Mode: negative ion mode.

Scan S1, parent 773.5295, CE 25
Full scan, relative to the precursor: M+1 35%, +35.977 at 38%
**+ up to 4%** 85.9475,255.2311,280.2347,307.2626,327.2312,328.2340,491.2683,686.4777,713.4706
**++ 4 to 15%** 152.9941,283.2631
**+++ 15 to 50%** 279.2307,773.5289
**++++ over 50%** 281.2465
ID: [M-H]- of PG 18:1_18:1, C42H79O10P (rule-based lipid annotation). tR 8.8 min.
Annotated peaks: m/z 152.9941 C3H6O5P-; m/z 279.2307 C18H31O2-; m/z 281.2465 C18H33O2-; m/z 283.2631 C18H35O2-; m/z 773.5289 C42H78O10P- precursor

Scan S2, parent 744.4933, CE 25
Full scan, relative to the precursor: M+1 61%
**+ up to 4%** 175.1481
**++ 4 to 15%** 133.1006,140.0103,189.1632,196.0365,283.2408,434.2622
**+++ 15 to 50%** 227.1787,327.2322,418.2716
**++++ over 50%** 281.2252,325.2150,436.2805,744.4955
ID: Lipid PE O-38:8 (C43H72NO7P, [M-H]-); chains and positions are not fixed. tR 8.8 min.
Annotated peaks: m/z 133.1006 C10H13-; m/z 140.0103 C2H7NO4P-; m/z 189.1632 C14H21-; m/z 196.0365 C5H11NO5P-; m/z 227.1787 C17H23-; m/z 281.2252 C21H29-; m/z 283.2408 C21H31-; m/z 325.2150 C22H29O2-; m/z 418.2716 C28H36NO2-; m/z 436.2805 C21H43NO6P-; m/z 744.4955 C43H71NO7P- precursor

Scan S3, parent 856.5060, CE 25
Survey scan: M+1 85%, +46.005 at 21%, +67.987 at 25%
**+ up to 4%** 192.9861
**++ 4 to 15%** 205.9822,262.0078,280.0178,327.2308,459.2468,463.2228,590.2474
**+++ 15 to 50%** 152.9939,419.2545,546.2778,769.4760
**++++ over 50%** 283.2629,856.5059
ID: Composition C46H76NNaO10P-; not identified further. Likely class: Glycerophospholipids. Another ion of the same compound would help confirm this. tR 8.8 min.
Annotated peaks: m/z 192.9861 C3H7NaO6P-; m/z 205.9822 C3H6NNaO6P-; m/z 262.0078 C6H10NNaO7P-; m/z 280.0178 C6H12NNaO8P-; m/z 283.2629 C18H35O2-; m/z 327.2308 C22H31O2-; m/z 546.2778 C24H46NNaO9P-; m/z 769.4760 C45H70O8P- (loss of CH6NNaO2); m/z 856.5059 C46H76NNaO10P- precursor

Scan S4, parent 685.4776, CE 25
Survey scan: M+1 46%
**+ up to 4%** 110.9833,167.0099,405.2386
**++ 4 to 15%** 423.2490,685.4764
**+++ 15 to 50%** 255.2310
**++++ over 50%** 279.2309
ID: Ion C38H70O8P-, likely [M-H]- of C38H71O8P; structure open. Likely class: Glycerophospholipids. tR 8.9 min.
Annotated peaks: m/z 255.2310 C16H31O2-; m/z 279.2309 C18H31O2-; m/z 423.2490 C20H40O7P-; m/z 685.4764 C38H70O8P- precursor
Chance of each structure for C38H71O8P [M-H]-: CCCCCC=CCC=CCCCCCCCC(=O)OCC(COP(=O)(O)OC)OC(=O)CCCCCCCCCCCCCCC (in silico), p=13%; CCCCCCC=CCCCCCCCC(=O)OCC(COP(=O)(O)OC)OC(=O)CCCCCCCC=CCCCCCCCC, p=11%; CCCCCCCC=CCCCCCCCC(=O)OCC(COP(=O)(O)OC)OC(=O)CCCCCCCC=CCCCCCCC, p=4%; other, p=72%

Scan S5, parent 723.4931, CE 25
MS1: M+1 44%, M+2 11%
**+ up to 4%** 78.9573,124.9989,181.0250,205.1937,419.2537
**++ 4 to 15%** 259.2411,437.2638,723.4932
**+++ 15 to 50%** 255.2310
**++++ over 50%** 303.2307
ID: Composition C41H72O8P-; not identified further. Likely class: Glycerophospholipids. tR 8.9 min.
Annotated peaks: m/z 255.2310 C16H31O2-; m/z 259.2411 C19H31-; m/z 303.2307 C20H31O2-; m/z 437.2638 C21H42O7P-; m/z 723.4932 C41H72O8P- precursor

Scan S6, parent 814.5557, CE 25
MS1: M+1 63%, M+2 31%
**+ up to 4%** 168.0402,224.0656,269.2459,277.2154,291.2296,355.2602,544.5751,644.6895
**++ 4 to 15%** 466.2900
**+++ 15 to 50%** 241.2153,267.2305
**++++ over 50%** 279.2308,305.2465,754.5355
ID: PC 35:3, C43H80NO8P, [M+HCOO]-; phosphatidylcholine by its class-specific fragments. tR 8.9 min.
Annotated peaks: m/z 241.2153 C15H29O2-; m/z 267.2305 C17H31O2-; m/z 279.2308 C18H31O2-; m/z 305.2465 C20H33O2-; m/z 466.2900 C22H45NO7P-; m/z 754.5355 C42H77NO8P- (loss of C2H4O2)

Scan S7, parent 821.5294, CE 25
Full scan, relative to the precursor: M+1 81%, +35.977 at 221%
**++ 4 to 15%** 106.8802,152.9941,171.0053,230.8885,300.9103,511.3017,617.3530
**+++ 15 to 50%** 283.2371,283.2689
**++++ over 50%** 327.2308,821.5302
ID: Ion C46H78O10P-, likely [M-H]- of C46H79O10P; structure open. Likely class: Glycerophospholipids. tR 8.9 min.
Annotated peaks: m/z 152.9941 C3H6O5P-; m/z 171.0053 C3H8O6P-; m/z 327.2308 C22H31O2-; m/z 821.5302 C46H78O10P- precursor

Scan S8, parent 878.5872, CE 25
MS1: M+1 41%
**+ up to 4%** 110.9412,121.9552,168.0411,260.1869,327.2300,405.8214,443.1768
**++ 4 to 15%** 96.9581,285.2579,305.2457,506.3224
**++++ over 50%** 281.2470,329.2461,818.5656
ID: Head-group and chain ions give phosphatidylcholine: PC 18:1_22:5, C48H84NO8P, [M+HCOO]-. Chain lengths come from the fragments; sn-positions and double-bond positions are open. tR 9.1 min.
Annotated peaks: m/z 281.2470 C18H33O2-; m/z 305.2457 C20H33O2-; m/z 329.2461 C22H33O2-; m/z 506.3224 C25H49NO7P-; m/z 818.5656 C47H81NO8P- (loss of C2H4O2)

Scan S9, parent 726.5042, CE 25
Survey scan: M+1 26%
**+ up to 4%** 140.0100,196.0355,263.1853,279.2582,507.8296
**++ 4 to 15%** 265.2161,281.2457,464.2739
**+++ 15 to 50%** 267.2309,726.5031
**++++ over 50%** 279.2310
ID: Fragments are those of a phosphatidylethanolamine. Mass fits PE 17:1_18:2, C40H74NO8P, as [M-H]-. Double-bond positions are not determined. tR 9.1 min.
Annotated peaks: m/z 265.2161 C17H29O2-; m/z 267.2309 C17H31O2-; m/z 279.2310 C18H31O2-; m/z 281.2457 C18H33O2-; m/z 464.2739 C22H43NO7P-; m/z 726.5031 C40H73NO8P- precursor

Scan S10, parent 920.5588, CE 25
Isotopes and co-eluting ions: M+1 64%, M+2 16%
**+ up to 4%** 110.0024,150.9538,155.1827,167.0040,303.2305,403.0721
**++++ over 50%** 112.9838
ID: Composition C48H84NNaO12P-; not identified further. Another ion of the same compound would help confirm this. tR 9.1 min.
Annotated peaks: m/z 112.9838 C2H2NaO4-

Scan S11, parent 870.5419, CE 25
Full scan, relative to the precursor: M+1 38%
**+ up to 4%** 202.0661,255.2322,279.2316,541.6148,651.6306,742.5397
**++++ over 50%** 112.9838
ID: Composition C44H82NNaO12P-; not identified further. Another ion of the same compound would help confirm this. tR 9.2 min.
Annotated peaks: m/z 112.9838 C2H2NaO4-

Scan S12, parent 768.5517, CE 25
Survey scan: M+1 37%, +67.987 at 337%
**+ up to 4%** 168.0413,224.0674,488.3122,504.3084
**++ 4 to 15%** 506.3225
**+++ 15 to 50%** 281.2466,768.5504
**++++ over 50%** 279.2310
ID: Ion C43H79NO8P-, likely [M-H]- of C43H80NO8P; structure open. tR 9.3 min.
Annotated peaks: m/z 279.2310 C18H31O2-; m/z 281.2466 C18H33O2-; m/z 506.3225 C25H49NO7P-; m/z 768.5504 C43H79NO8P- precursor
Chance of each structure for C43H80NO8P [M-H]-: PE-NMe2(18:2(9Z,12Z)/18:1(9Z)), CCCCCC=CCC=CCCCCCCCC(=O)OCC(COP(=O)(O)OCCN(C)C)OC(=O)CCCCCCCC=CCCCCCCCC, p=14%; PE-NMe2(18:1(9Z)/18:2(9Z,12Z)), CCCCCC=CCC=CCCCCCCCC(=O)OC(COC(=O)CCCCCCCC=CCCCCCCCC)COP(=O)(O)OCCN(C)C, p=3%; other, p=83%

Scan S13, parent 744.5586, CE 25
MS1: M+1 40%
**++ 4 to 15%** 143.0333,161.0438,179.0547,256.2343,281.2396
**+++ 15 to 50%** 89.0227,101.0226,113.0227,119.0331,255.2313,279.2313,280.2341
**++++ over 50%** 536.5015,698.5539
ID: Composition C41H78NO10-; not identified further. tR 9.3 min.
Annotated peaks: m/z 113.0227 C5H5O3-; m/z 119.0331 C4H7O4-; m/z 143.0333 C6H7O4-; m/z 161.0438 C6H9O5-; m/z 179.0547 C6H11O6-; m/z 255.2313 C16H31O2-; m/z 279.2313 C18H31O2-; m/z 536.5015 C34H66NO3-; m/z 698.5539 C40H76NO8- (loss of CH2O2)

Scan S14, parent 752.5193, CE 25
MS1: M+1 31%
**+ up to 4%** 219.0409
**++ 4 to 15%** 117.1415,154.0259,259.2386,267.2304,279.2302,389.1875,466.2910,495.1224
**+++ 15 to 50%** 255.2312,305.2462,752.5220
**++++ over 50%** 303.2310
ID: Ion C42H75NO8P-, likely [M-H]- of C42H76NO8P; structure open. Likely class: Glycerophospholipids. tR 9.3 min.
Annotated peaks: m/z 154.0259 C3H9NO4P-; m/z 255.2312 C16H31O2-; m/z 267.2304 C17H31O2-; m/z 279.2302 C18H31O2-; m/z 303.2310 C20H31O2-; m/z 305.2462 C20H33O2-; m/z 466.2910 C22H45NO7P-; m/z 752.5220 C42H75NO8P- precursor
Chance of each structure for C42H76NO8P [M-H]-: CCCCCC=CCC=CCC=CCC=CCCCC(=O)OC(COC(=O)CCCCCCCCCCCCCCC)COP(=O)(O)OCCNC, p=21%; CCC=CCC=CCC=CCC=CCCCCCCC(=O)OCC(COP(=O)(O)OCCNC)OC(=O)CCCCCCCCCCCCCCC, p=14%; CCC=CCC=CCC=CCCCCCCCC(=O)OCC(COP(=O)(O)OCCNC)OC(=O)CCCCCCCC=CCCCCCCCC, p=5%; other, p=60%

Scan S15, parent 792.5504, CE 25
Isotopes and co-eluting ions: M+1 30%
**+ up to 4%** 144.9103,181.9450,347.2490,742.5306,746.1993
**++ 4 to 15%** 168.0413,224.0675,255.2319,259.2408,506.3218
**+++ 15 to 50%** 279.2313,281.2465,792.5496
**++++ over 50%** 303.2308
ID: Composition C45H79NO8P-; not identified further. Likely class: Glycerophospholipids. tR 9.3 min.
Annotated peaks: m/z 168.0413 C4H11NO4P-; m/z 224.0675 C7H15NO5P-; m/z 255.2319 C16H31O2-; m/z 259.2408 C19H31-; m/z 279.2313 C18H31O2-; m/z 281.2465 C18H33O2-; m/z 303.2308 C20H31O2-; m/z 506.3218 C25H49NO7P-; m/z 792.5496 C45H79NO8P- precursor

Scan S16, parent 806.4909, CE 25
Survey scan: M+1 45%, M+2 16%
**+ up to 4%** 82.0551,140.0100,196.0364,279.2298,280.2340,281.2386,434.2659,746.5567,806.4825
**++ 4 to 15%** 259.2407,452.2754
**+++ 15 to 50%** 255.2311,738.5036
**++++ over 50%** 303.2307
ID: Lipid PE 36:4 (C41H74NO8P, [M-H+HCOONa]-); chains and positions are not fixed. Another ion of the same compound would help confirm this. tR 9.3 min.
Annotated peaks: m/z 255.2311 C16H31O2-; m/z 259.2407 C19H31-; m/z 303.2307 C20H31O2-; m/z 738.5036 C41H73NO8P- (loss of CHNaO2); m/z 806.4825 C42H74NNaO10P- precursor

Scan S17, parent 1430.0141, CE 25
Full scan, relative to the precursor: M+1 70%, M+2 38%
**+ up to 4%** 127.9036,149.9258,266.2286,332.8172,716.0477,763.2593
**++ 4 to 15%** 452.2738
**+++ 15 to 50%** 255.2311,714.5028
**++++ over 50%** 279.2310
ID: Composition C78H147N2O16P2-; not identified further. Likely class: Glycerophospholipids. Another ion of the same compound would help confirm this. tR 9.6 min.
Annotated peaks: m/z 255.2311 C16H31O2-; m/z 279.2310 C18H31O2-; m/z 452.2738 C21H43NO7P-

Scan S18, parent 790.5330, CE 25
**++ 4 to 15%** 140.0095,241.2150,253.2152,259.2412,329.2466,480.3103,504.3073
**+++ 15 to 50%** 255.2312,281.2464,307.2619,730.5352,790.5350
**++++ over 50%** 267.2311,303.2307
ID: Ion C45H77NO8P-, likely [M-H]- of C45H78NO8P; structure open. tR 9.6 min.
Annotated peaks: m/z 241.2150 C15H29O2-; m/z 253.2152 C16H29O2-; m/z 255.2312 C16H31O2-; m/z 259.2412 C19H31-; m/z 267.2311 C17H31O2-; m/z 281.2464 C18H33O2-; m/z 303.2307 C20H31O2-; m/z 307.2619 C20H35O2-; m/z 329.2466 C22H33O2-; m/z 790.5350 C45H77NO8P- precursor

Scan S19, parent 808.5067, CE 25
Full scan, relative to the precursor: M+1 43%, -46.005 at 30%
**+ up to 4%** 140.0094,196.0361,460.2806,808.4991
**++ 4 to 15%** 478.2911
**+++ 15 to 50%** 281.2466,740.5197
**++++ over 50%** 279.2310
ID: Composition C42H76NNaO10P-; not identified further. Likely class: Glycerophospholipids. Another ion of the same compound would help confirm this. tR 9.6 min.
Annotated peaks: m/z 279.2310 C18H31O2-; m/z 281.2466 C18H33O2-; m/z 478.2911 C23H45NO7P-; m/z 740.5197 C41H75NO8P- (loss of CHNaO2); m/z 808.4991 C42H76NNaO10P- precursor

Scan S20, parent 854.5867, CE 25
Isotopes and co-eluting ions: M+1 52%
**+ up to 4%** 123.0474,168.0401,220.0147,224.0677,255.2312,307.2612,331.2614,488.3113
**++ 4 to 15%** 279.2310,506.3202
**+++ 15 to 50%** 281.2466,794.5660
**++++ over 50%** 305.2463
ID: phosphatidylcholine; PC 18:1_20:3; C46H84NO8P; [M+HCOO]-. Chain lengths come from the fragments; sn-positions and double-bond positions are open. tR 9.7 min.
Annotated peaks: m/z 279.2310 C18H31O2-; m/z 281.2466 C18H33O2-; m/z 305.2463 C20H33O2-; m/z 506.3202 C25H49NO7P-; m/z 794.5660 C45H81NO8P- (loss of C2H4O2)

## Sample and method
Mass spectrometer: Thermo Q Exactive Plus Orbitrap
Method: negative mode, reversed phase C18
Run type: pooled QC
Run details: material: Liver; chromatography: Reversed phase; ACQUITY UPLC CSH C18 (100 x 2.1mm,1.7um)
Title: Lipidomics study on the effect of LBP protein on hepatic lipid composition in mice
